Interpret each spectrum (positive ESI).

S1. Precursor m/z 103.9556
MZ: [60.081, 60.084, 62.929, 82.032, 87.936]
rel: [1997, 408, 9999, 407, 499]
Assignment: Not annotated. Retention 9.8 min.

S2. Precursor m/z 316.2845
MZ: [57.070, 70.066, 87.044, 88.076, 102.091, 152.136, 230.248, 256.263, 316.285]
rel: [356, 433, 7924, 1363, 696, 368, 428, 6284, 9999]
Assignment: Likely formula C18H37NO3 ([M+H]+, ion C18H38NO3+). Confidence 0.81. Retention 11.9 min.
Peak formulas, by exact mass: 316.285 C18H38NO3+ (precursor); 256.263 C16H34NO+ (loss of C2H4O2); 230.248 C14H32NO+ (loss of C4H6O2); 102.091 C5H12NO+; 88.076 C4H10NO+; 87.044 C4H7O2+; 70.066 C4H8N+; 57.070 C4H9+
Candidates for C18H37NO3 [M+H]+, with the chance of each: 2-[dodecyl(2-hydroxyethyl)amino]ethyl acetate, CCCCCCCCCCCCN(CCO)CCOC(C)=O, p=0.57; something else, p=0.43

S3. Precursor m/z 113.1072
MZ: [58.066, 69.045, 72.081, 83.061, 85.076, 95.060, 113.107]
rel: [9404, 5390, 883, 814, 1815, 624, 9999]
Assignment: Likely formula C6H12N2 ([M+H]+, ion C6H13N2+). Class: Organonitrogen compounds. Confidence 0.81. Retention 11.7 min.
Peak formulas, by exact mass: 113.107 C6H13N2+ (precursor); 85.076 C4H9N2+ (loss of C2H4); 83.061 C4H7N2+ (loss of C2H6); 72.081 C4H10N+ (loss of C2H3N); 69.045 C3H5N2+ (loss of C3H8); 58.066 C3H8N+ (loss of C3H5N)
Candidates for C6H13N2 [M]+, with the chance of each: cyanomethyl-ethyl-dimethylazanium, CC[N+](C)(C)CC#N, p=0.15; something else, p=0.85

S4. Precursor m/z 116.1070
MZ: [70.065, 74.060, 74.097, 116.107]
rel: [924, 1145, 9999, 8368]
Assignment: The ion is C6H14NO+. Confidence 1.00. Retention 9.4 min.
Peak formulas, by exact mass: 116.107 C6H14NO+ (precursor); 74.097 C4H12N+ (loss of C2H2O); 74.060 C3H8NO+ (loss of C3H6); 70.065 C4H8N+ (loss of C2H6O)

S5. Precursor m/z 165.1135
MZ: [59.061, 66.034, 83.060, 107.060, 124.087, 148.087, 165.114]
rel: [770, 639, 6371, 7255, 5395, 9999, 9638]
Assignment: The ion is C8H13N4+. Confidence 1.00. Retention 11.8 min.
Peak formulas, by exact mass: 165.114 C8H13N4+ (precursor); 148.087 C8H10N3+ (loss of NH3); 124.087 C6H10N3+ (loss of C2H3N); 107.060 C6H7N2+ (loss of C2H6N2); 83.060 C4H7N2+ (loss of C4H6N2); 66.034 C4H4N+ (loss of C4H9N3); 59.061 C2H7N2+

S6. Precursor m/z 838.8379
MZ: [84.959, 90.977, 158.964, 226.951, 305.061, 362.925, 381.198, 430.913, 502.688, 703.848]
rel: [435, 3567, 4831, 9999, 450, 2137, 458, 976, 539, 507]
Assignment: Unassigned. Retention 11.8 min.

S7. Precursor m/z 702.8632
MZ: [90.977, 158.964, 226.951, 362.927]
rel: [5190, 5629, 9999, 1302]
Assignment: No confident match or formula. Retention 11.8 min.

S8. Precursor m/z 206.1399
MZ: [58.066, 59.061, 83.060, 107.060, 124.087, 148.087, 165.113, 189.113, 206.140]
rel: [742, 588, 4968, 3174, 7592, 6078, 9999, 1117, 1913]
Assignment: The ion is C10H16N5+. Confidence 1.00. Retention 11.8 min.
Peak formulas, by exact mass: 206.140 C10H16N5+ (precursor); 189.113 C10H13N4+ (loss of NH3); 165.113 C8H13N4+ (loss of C2H3N); 148.087 C8H10N3+ (loss of C2H6N2); 124.087 C6H10N3+ (loss of C4H6N2); 107.060 C6H7N2+ (loss of C4H9N3); 83.060 C4H7N2+; 59.061 C2H7N2+; 58.066 C3H8N+

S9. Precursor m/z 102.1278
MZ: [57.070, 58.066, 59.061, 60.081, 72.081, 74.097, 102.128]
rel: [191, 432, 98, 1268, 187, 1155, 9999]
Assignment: The ion is C6H16N+. Class: Organonitrogen compounds. Confidence 1.00. Retention 11.8 min.
Peak formulas, by exact mass: 102.128 C6H16N+ (precursor); 74.097 C4H12N+ (loss of C2H4); 72.081 C4H10N+ (loss of C2H6); 60.081 C3H10N+ (loss of C3H6); 58.066 C3H8N+ (loss of C3H8); 57.070 C4H9+ (loss of C2H7N)

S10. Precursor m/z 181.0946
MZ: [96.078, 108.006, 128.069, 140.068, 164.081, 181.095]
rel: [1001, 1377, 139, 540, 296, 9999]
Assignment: Likely formula C7H14N2O2 ([M+Na]+, ion C7H14N2NaO2+). Confidence 0.97. Retention 11.8 min.
Peak formulas, by exact mass: 181.095 C7H14N2NaO2+ (precursor); 140.068 C5H11NNaO2+ (loss of C2H3N); 108.006 C3H3NNaO2+ (loss of C4H11N); 96.078 C4H11NNa+ (loss of C3H3NO2)
Candidates for C7H14N2O2 [M+Na]+, with the chance of each: N-(diethylcarbamoyl)acetamide, CCN(CC)C(=O)NC(C)=O, p=0.14; something else, p=0.86

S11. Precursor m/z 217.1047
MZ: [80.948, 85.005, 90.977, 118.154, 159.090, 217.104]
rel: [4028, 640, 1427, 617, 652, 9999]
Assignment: No confident match or formula. Retention 9.4 min.

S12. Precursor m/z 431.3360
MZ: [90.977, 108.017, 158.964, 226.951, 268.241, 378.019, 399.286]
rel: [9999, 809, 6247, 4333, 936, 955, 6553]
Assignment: Unassigned. Retention 9.1 min.

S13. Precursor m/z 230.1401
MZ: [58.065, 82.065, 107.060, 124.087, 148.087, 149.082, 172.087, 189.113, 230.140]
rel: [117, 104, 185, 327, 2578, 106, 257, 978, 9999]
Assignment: The ion is C12H16N5+. Class: Diazines. Confidence 1.00. Retention 11.8 min.
Peak formulas, by exact mass: 230.140 C12H16N5+ (precursor); 189.113 C10H13N4+ (loss of C2H3N); 172.087 C10H10N3+ (loss of C2H6N2); 149.082 C7H9N4+ (loss of C5H7N); 148.087 C8H10N3+ (loss of C4H6N2); 124.087 C6H10N3+; 107.060 C6H7N2+; 82.065 C5H8N+; 58.065 C3H8N+

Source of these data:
Source given for the study: environmental samples
Mass spectrometer: Q Exactive
Study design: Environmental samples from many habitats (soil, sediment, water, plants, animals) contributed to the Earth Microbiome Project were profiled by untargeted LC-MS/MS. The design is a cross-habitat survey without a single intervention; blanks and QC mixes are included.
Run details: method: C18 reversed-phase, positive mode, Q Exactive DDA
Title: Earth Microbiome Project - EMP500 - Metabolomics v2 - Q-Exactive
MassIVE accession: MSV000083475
